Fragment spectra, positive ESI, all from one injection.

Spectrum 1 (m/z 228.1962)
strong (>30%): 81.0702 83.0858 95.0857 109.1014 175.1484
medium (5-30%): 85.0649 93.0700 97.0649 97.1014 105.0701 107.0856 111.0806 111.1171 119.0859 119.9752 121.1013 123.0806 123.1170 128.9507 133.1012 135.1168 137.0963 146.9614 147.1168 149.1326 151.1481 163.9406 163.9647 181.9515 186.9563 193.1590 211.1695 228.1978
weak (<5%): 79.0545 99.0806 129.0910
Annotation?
Ion formula C13H26NO2+; adduct and structure open. Likely class: Fatty Acyls. Confidence 1.00. Retention time: 8.0 min.
Assigned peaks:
- 228.1978 C13H26NO2+ precursor
- 211.1695 C13H23O2+ (NH3 lost)
- 193.1590 C13H21O+ (H2O + NH3 lost)
- 175.1484 C13H19+ (2 H2O + NH3 lost)
- 151.1481 C11H19+ (C2H7NO2 lost)
- 149.1326 C11H17+ (C2H9NO2 lost)
- 147.1168 C11H15+ (C2H11NO2 lost)
- 135.1168 C10H15+ (C3H11NO2 lost)
- 133.1012 C10H13+ (C3H13NO2 lost)
- 129.0910 C7H13O2+ (C6H13N lost)
- 123.1170 C9H15+ (C4H11NO2 lost)
- 123.0806 C8H11O+ (C5H15NO lost)
- 121.1013 C9H13+ (C4H13NO2 lost)
- 119.0859 C9H11+ (C4H15NO2 lost)
- 111.1171 C8H15+ (C5H11NO2 lost)
- 111.0806 C7H11O+ (C6H15NO lost)
- 109.1014 C8H13+ (C5H13NO2 lost)
- 107.0856 C8H11+ (C5H15NO2 lost)
- 105.0701 C8H9+ (C5H17NO2 lost)
- 99.0806 C6H11O+ (C7H15NO lost)
- 97.1014 C7H13+ (C6H13NO2 lost)
- 97.0649 C6H9O+ (C7H17NO lost)
- 95.0857 C7H11+ (C6H15NO2 lost)
- 93.0700 C7H9+ (C6H17NO2 lost)
- 85.0649 C5H9O+ (C8H17NO lost)
- 83.0858 C6H11+ (C7H15NO2 lost)
- 81.0702 C6H9+ (C7H17NO2 lost)
- 79.0545 C6H7+ (C7H19NO2 lost)

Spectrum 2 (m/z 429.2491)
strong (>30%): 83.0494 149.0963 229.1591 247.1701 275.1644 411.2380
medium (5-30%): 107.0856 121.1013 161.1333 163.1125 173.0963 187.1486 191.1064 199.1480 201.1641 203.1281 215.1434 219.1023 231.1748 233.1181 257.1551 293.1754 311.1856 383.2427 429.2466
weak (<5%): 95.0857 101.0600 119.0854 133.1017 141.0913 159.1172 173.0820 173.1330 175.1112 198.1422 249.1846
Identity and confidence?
Ion formula C22H37O8+; adduct and structure open. Confidence 0.99. Retention time: 8.0 min.
Assigned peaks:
- 429.2466 C22H37O8+ precursor
- 411.2380 C22H35O7+ (H2O lost)
- 383.2427 C21H35O6+ (CH2O2 lost)
- 311.1856 C17H27O5+ (C5H10O3 lost)
- 293.1754 C17H25O4+ (C5H12O4 lost)
- 247.1701 C16H23O2+ (C6H14O6 lost)
- 233.1181 C14H17O3+ (C8H20O5 lost)
- 231.1748 C16H23O+ (C6H14O7 lost)
- 229.1591 C16H21O+
- 219.1023 C13H15O3+
- 215.1434 C15H19O+
- 203.1281 C10H19O4+
- 201.1641 C15H21+
- 199.1480 C15H19+
- 191.1064 C12H15O2+
- 187.1486 C14H19+
- 173.0963 C12H13O+
- 163.1125 C11H15O+
- 161.1333 C12H17+
- 159.1172 C12H15+
- 149.0963 C10H13O+
- 121.1013 C9H13+
- 119.0854 C9H11+
- 107.0856 C8H11+
- 101.0600 C5H9O2+
- 95.0857 C7H11+
- 83.0494 C5H7O+

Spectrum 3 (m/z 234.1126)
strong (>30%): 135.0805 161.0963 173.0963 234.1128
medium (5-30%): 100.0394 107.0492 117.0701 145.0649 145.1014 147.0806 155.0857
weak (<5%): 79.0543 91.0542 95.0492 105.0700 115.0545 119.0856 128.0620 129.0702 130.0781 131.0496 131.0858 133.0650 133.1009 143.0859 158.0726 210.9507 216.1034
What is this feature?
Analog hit: Metaxalone | Cc1cc(C)cc(OCC2CNC(=O)O2)c1 | [M+H]+ | delta +12.0000 | +C. 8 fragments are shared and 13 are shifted. So [M+H]+ of C13H15NO3. The scaffold is a hypothesis. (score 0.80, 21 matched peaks). Retention time: 8.2 min.
Assigned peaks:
- 234.1128 C13H16NO3+ precursor
- 173.0963 C12H13O+ (CH3NO2 lost)
- 161.0963 C11H13O+ (C2H3NO2 lost)
- 155.0857 C12H11+ (CH5NO3 lost)
- 147.0806 C10H11O+ (C3H5NO2 lost)
- 145.1014 C11H13+ (C2H3NO3 lost)
- 145.0649 C10H9O+ (C3H7NO2 lost)
- 143.0859 C11H11+ (C2H5NO3 lost)
- 135.0805 C9H11O+ (C4H5NO2 lost)
- 133.1009 C10H13+ (C3H3NO3 lost)
- 131.0858 C10H11+ (C3H5NO3 lost)
- 131.0496 C9H7O+ (C4H9NO2 lost)
- 129.0702 C10H9+ (C3H7NO3 lost)
- 119.0856 C9H11+ (C4H5NO3 lost)
- 117.0701 C9H9+ (C4H7NO3 lost)
- 115.0545 C9H7+ (C4H9NO3 lost)
- 107.0492 C7H7O+ (C6H9NO2 lost)
- 105.0700 C8H9+ (C5H7NO3 lost)
- 100.0394 C4H6NO2+ (C9H10O lost)
- 95.0492 C6H7O+ (C7H9NO2 lost)
- 91.0542 C7H7+ (C6H9NO3 lost)
- 79.0543 C6H7+ (C7H9NO3 lost)

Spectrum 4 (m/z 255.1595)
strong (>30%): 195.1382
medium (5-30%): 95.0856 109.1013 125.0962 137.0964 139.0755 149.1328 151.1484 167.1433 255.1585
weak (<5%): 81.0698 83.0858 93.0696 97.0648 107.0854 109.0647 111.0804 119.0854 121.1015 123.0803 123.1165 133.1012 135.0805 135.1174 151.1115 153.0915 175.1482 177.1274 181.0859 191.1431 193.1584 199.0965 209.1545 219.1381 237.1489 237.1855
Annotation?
Ion formula C14H23O4+; adduct and structure open. Confidence 0.99. Retention time: 8.5 min.
Assigned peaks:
- 255.1585 C14H23O4+ precursor
- 195.1382 C12H19O2+ (C2H4O2 lost)
- 191.1431 C13H19O+ (CH2O2 + H2O lost)
- 167.1433 C11H19O+ (C3H4O3 lost)
- 151.1484 C11H19+ (C3H4O4 lost)
- 149.1328 C11H17+ (C3H6O4 lost)
- 139.0755 C8H11O2+ (C6H12O2 lost)
- 137.0964 C9H13O+ (C5H10O3 lost)
- 135.0805 C9H11O+ (C5H12O3 lost)
- 125.0962 C8H13O+ (C6H10O3 lost)
- 109.1013 C8H13+ (C6H10O4 lost)
- 95.0856 C7H11+ (C7H12O4 lost)

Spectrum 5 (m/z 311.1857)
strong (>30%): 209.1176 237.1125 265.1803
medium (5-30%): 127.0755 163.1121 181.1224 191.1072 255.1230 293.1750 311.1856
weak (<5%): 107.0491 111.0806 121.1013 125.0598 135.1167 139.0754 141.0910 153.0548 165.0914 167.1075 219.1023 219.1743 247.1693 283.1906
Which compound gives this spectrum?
Ion formula C17H27O5+; adduct and structure open. Confidence 0.94. Retention time: 8.5 min.
Assigned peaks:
- 311.1856 C17H27O5+ precursor
- 293.1750 C17H25O4+ (H2O lost)
- 265.1803 C16H25O3+ (CH2O2 lost)
- 255.1230 C13H19O5+ (C4H8 lost)
- 237.1125 C13H17O4+ (C4H10O lost)
- 209.1176 C12H17O3+ (C5H10O2 lost)
- 191.1072 C12H15O2+ (C5H12O3 lost)
- 181.1224 C11H17O2+ (C6H10O3 lost)
- 163.1121 C11H15O+ (C6H12O4 lost)
- 127.0755 C7H11O2+ (C10H16O3 lost)

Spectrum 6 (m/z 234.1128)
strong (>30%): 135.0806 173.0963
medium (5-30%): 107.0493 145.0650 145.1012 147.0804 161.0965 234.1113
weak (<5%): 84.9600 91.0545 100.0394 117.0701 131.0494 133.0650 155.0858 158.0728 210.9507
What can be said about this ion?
Ion formula C13H16NO3+; adduct and structure open. Likely class: Phenol ethers. Confidence 1.00. Retention time: 8.3 min.
Assigned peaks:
- 234.1113 C13H16NO3+ precursor
- 173.0963 C12H13O+ (CH3NO2 lost)
- 161.0965 C11H13O+ (C2H3NO2 lost)
- 155.0858 C12H11+ (CH5NO3 lost)
- 147.0804 C10H11O+ (C3H5NO2 lost)
- 145.1012 C11H13+ (C2H3NO3 lost)
- 145.0650 C10H9O+ (C3H7NO2 lost)
- 135.0806 C9H11O+ (C4H5NO2 lost)
- 107.0493 C7H7O+ (C6H9NO2 lost)

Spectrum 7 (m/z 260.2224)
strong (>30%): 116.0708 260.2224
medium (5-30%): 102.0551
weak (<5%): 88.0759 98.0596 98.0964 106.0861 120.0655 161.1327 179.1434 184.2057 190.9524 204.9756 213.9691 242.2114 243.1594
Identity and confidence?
Ion C14H30NO3+, likely [M+H]+ of C14H29NO3; structure open. Confidence 0.87. Retention time: 7.8 min.
Assigned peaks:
- 260.2224 C14H30NO3+ precursor
- 242.2114 C14H28NO2+ (H2O lost)
- 161.1327 C12H17+ (C2H13NO3 lost)
- 116.0708 C5H10NO2+ (C9H20O lost)
- 106.0861 C4H12NO2+ (C10H18O lost)
- 102.0551 C4H8NO2+ (C10H22O lost)

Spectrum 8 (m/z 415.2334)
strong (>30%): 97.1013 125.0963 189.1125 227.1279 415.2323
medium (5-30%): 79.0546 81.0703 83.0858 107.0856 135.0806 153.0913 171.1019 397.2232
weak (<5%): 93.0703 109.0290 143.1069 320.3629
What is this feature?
Ion formula C21H35O8+; adduct and structure open. Confidence 0.94. Retention time: 7.9 min.
Assigned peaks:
- 415.2323 C21H35O8+ precursor
- 397.2232 C21H33O7+ (H2O lost)
- 227.1279 C12H19O4+ (C9H16O4 lost)
- 189.1125 C9H17O4+
- 171.1019 C9H15O3+
- 153.0913 C9H13O2+
- 143.1069 C8H15O2+
- 135.0806 C9H11O+
- 125.0963 C8H13O+
- 107.0856 C8H11+
- 97.1013 C7H13+
- 83.0858 C6H11+
- 81.0703 C6H9+
- 79.0546 C6H7+

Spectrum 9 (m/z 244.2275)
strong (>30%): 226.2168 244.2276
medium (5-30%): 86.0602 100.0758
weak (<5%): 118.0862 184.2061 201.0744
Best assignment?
Ion C14H30NO2+, likely [M+H]+ of C14H29NO2; structure open. Confidence 0.95. Retention time: 7.7 min.
Assigned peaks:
- 244.2276 C14H30NO2+ precursor
- 226.2168 C14H28NO+ (H2O lost)
- 100.0758 C5H10NO+ (C9H20O lost)
- 86.0602 C4H8NO+ (C10H22O lost)

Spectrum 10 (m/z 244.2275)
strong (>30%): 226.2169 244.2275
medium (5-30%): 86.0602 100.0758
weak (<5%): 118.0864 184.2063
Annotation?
Ion C14H30NO2+, likely [M+H]+ of C14H29NO2; structure open. Confidence 0.95. Retention time: 7.7 min.
Assigned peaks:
- 244.2275 C14H30NO2+ precursor
- 226.2169 C14H28NO+ (H2O lost)
- 100.0758 C5H10NO+ (C9H20O lost)
- 86.0602 C4H8NO+ (C10H22O lost)

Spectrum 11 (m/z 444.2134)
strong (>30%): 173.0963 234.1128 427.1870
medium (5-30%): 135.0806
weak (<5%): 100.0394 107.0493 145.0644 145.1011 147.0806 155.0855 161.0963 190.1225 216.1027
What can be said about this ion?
Ion formula C23H30N3O6+; adduct and structure open. Likely class: Benzene and substituted derivatives. Confidence 1.00. Retention time: 8.2 min.
Assigned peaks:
- 427.1870 C23H27N2O6+ (NH3 lost)
- 234.1128 C13H16NO3+
- 173.0963 C12H13O+
- 147.0806 C10H11O+
- 135.0806 C9H11O+

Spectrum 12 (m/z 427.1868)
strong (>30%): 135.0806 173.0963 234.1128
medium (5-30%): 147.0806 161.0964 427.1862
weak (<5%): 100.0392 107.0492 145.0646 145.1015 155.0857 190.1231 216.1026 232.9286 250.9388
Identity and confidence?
Ion formula C23H27N2O6+; adduct and structure open. Confidence 0.92. Retention time: 8.2 min.
Assigned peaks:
- 427.1862 C23H27N2O6+ precursor
- 234.1128 C13H16NO3+ (C10H11NO3 lost)
- 173.0963 C12H13O+
- 161.0964 C11H13O+
- 147.0806 C10H11O+
- 135.0806 C9H11O+

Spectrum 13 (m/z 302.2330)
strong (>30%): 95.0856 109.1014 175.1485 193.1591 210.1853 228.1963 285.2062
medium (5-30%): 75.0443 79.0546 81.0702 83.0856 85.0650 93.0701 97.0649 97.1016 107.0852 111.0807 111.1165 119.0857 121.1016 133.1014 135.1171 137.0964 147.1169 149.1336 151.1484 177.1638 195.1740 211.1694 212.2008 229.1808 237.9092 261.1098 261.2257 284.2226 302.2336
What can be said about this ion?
Ion formula C16H32NO4+; adduct and structure open. Confidence 0.93. Retention time: 7.7 min.
Assigned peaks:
- 302.2336 C16H32NO4+ precursor
- 285.2062 C16H29O4+ (NH3 lost)
- 284.2226 C16H30NO3+ (H2O lost)
- 229.1808 C13H25O3+ (C3H7NO lost)
- 228.1963 C13H26NO2+ (C3H6O2 lost)
- 212.2008 C13H26NO+ (C3H6O3 lost)
- 211.1694 C13H23O2+ (C3H9NO2 lost)
- 210.1853 C13H24NO+ (C3H8O3 lost)
- 195.1740 C13H23O+ (C3H9NO3 lost)
- 193.1591 C13H21O+ (C3H11NO3 lost)
- 177.1638 C13H21+ (C3H11NO4 lost)
- 175.1485 C13H19+ (C3H13NO4 lost)
- 151.1484 C11H19+ (C5H13NO4 lost)
- 149.1336 C11H17+ (C5H15NO4 lost)
- 147.1169 C11H15+ (C5H17NO4 lost)
- 137.0964 C9H13O+ (C7H19NO3 lost)
- 135.1171 C10H15+ (C6H17NO4 lost)
- 133.1014 C10H13+ (C6H19NO4 lost)
- 121.1016 C9H13+ (C7H19NO4 lost)
- 119.0857 C9H11+ (C7H21NO4 lost)
- 111.1165 C8H15+ (C8H17NO4 lost)
- 111.0807 C7H11O+ (C9H21NO3 lost)
- 109.1014 C8H13+ (C8H19NO4 lost)
- 107.0852 C8H11+ (C8H21NO4 lost)
- 97.1016 C7H13+
- 97.0649 C6H9O+
- 95.0856 C7H11+
- 93.0701 C7H9+
- 85.0650 C5H9O+
- 83.0856 C6H11+
- 81.0702 C6H9+
- 79.0546 C6H7+
- 75.0443 C3H7O2+

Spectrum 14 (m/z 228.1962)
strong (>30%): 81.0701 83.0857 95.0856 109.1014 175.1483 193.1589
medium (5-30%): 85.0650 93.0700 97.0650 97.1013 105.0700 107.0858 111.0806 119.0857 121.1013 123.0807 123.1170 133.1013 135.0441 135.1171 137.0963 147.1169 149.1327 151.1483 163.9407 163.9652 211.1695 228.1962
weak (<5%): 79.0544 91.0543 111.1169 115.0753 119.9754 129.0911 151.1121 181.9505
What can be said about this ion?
Ion formula C13H26NO2+; adduct and structure open. Likely class: Fatty Acyls. Confidence 1.00. Retention time: 8.3 min.
Assigned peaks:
- 228.1962 C13H26NO2+ precursor
- 211.1695 C13H23O2+ (NH3 lost)
- 193.1589 C13H21O+ (H2O + NH3 lost)
- 175.1483 C13H19+ (2 H2O + NH3 lost)
- 151.1483 C11H19+ (C2H7NO2 lost)
- 149.1327 C11H17+ (C2H9NO2 lost)
- 147.1169 C11H15+ (C2H11NO2 lost)
- 135.1171 C10H15+ (C3H11NO2 lost)
- 133.1013 C10H13+ (C3H13NO2 lost)
- 123.1170 C9H15+ (C4H11NO2 lost)
- 123.0807 C8H11O+ (C5H15NO lost)
- 121.1013 C9H13+ (C4H13NO2 lost)
- 119.0857 C9H11+ (C4H15NO2 lost)
- 111.1169 C8H15+ (C5H11NO2 lost)
- 111.0806 C7H11O+ (C6H15NO lost)
- 109.1014 C8H13+ (C5H13NO2 lost)
- 107.0858 C8H11+ (C5H15NO2 lost)
- 105.0700 C8H9+ (C5H17NO2 lost)
- 97.1013 C7H13+ (C6H13NO2 lost)
- 97.0650 C6H9O+ (C7H17NO lost)
- 95.0856 C7H11+ (C6H15NO2 lost)
- 93.0700 C7H9+ (C6H17NO2 lost)
- 91.0543 C7H7+ (C6H19NO2 lost)
- 85.0650 C5H9O+ (C8H17NO lost)
- 83.0857 C6H11+ (C7H15NO2 lost)
- 81.0701 C6H9+ (C7H17NO2 lost)
- 79.0544 C6H7+ (C7H19NO2 lost)

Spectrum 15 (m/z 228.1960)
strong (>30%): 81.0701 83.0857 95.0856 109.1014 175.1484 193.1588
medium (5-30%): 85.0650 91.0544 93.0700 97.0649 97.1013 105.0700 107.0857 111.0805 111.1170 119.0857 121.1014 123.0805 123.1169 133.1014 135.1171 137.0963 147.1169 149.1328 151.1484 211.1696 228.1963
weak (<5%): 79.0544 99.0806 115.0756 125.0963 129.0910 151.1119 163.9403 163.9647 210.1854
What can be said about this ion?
Ion formula C13H26NO2+; adduct and structure open. Likely class: Fatty Acyls. Confidence 1.00. Retention time: 8.1 min.
Assigned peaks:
- 228.1963 C13H26NO2+ precursor
- 211.1696 C13H23O2+ (NH3 lost)
- 193.1588 C13H21O+ (H2O + NH3 lost)
- 175.1484 C13H19+ (2 H2O + NH3 lost)
- 151.1484 C11H19+ (C2H7NO2 lost)
- 151.1119 C10H15O+ (C3H11NO lost)
- 149.1328 C11H17+ (C2H9NO2 lost)
- 147.1169 C11H15+ (C2H11NO2 lost)
- 135.1171 C10H15+ (C3H11NO2 lost)
- 133.1014 C10H13+ (C3H13NO2 lost)
- 123.1169 C9H15+ (C4H11NO2 lost)
- 123.0805 C8H11O+ (C5H15NO lost)
- 121.1014 C9H13+ (C4H13NO2 lost)
- 119.0857 C9H11+ (C4H15NO2 lost)
- 111.1170 C8H15+ (C5H11NO2 lost)
- 111.0805 C7H11O+ (C6H15NO lost)
- 109.1014 C8H13+ (C5H13NO2 lost)
- 107.0857 C8H11+ (C5H15NO2 lost)
- 105.0700 C8H9+ (C5H17NO2 lost)
- 97.1013 C7H13+ (C6H13NO2 lost)
- 97.0649 C6H9O+ (C7H17NO lost)
- 95.0856 C7H11+ (C6H15NO2 lost)
- 93.0700 C7H9+ (C6H17NO2 lost)
- 91.0544 C7H7+ (C6H19NO2 lost)
- 85.0650 C5H9O+ (C8H17NO lost)
- 83.0857 C6H11+ (C7H15NO2 lost)
- 81.0701 C6H9+ (C7H17NO2 lost)
- 79.0544 C6H7+ (C7H19NO2 lost)

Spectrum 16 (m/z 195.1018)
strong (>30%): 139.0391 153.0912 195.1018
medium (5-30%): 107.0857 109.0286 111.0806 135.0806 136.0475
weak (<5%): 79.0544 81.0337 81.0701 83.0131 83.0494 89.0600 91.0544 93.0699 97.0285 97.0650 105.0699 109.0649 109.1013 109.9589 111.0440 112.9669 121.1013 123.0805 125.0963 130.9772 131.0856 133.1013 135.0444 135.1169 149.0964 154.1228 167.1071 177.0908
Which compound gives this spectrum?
Ion formula C11H15O3+; adduct and structure open. Confidence 1.00. Retention time: 8.5 min.
Assigned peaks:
- 195.1018 C11H15O3+ precursor
- 153.0912 C9H13O2+ (C2H2O lost)
- 149.0964 C10H13O+ (CH2O2 lost)
- 139.0391 C7H7O3+ (C4H8 lost)
- 135.0806 C9H11O+ (C2H4O2 lost)
- 135.0444 C8H7O2+ (C3H8O lost)
- 125.0963 C8H13O+ (C3H2O2 lost)
- 121.1013 C9H13+ (C2H2O3 lost)
- 111.0806 C7H11O+ (C4H4O2 lost)
- 109.0286 C6H5O2+ (C5H10O lost)
- 107.0857 C8H11+ (C3H4O3 lost)
- 97.0285 C5H5O2+ (C6H10O lost)
- 93.0699 C7H9+ (C4H6O3 lost)
- 83.0494 C5H7O+ (C6H8O2 lost)
- 83.0131 C4H3O2+ (C7H12O lost)
- 81.0337 C5H5O+ (C6H10O2 lost)

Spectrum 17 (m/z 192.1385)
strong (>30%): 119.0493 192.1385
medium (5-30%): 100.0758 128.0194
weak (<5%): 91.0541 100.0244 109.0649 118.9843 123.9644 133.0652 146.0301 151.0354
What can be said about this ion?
Ion formula C12H18NO+; adduct and structure open. Likely class: Benzene and substituted derivatives. Confidence 1.00. Retention time: 7.8 min.
Assigned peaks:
- 192.1385 C12H18NO+ precursor
- 119.0493 C8H7O+ (C4H11N lost)
- 100.0758 C5H10NO+ (C7H8 lost)

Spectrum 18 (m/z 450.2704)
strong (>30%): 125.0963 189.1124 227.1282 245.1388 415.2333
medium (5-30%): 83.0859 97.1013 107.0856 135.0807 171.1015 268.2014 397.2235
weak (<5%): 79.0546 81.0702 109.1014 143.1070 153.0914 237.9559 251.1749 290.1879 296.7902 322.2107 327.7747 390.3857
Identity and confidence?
Ion formula probably C21H40NO9+. Retention time: 7.9 min.
Assigned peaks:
- 415.2333 C21H35O8+ (H2O + NH3 lost)
- 397.2235 C21H33O7+ (2 H2O + NH3 lost)
- 245.1388 C12H21O5+
- 227.1282 C12H19O4+
- 189.1124 C9H17O4+
- 171.1015 C9H15O3+
- 153.0914 C9H13O2+
- 135.0807 C9H11O+
- 125.0963 C8H13O+
- 107.0856 C8H11+
- 97.1013 C7H13+
- 83.0859 C6H11+

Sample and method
MS platform: Q Exactive
Run type: blank
Project: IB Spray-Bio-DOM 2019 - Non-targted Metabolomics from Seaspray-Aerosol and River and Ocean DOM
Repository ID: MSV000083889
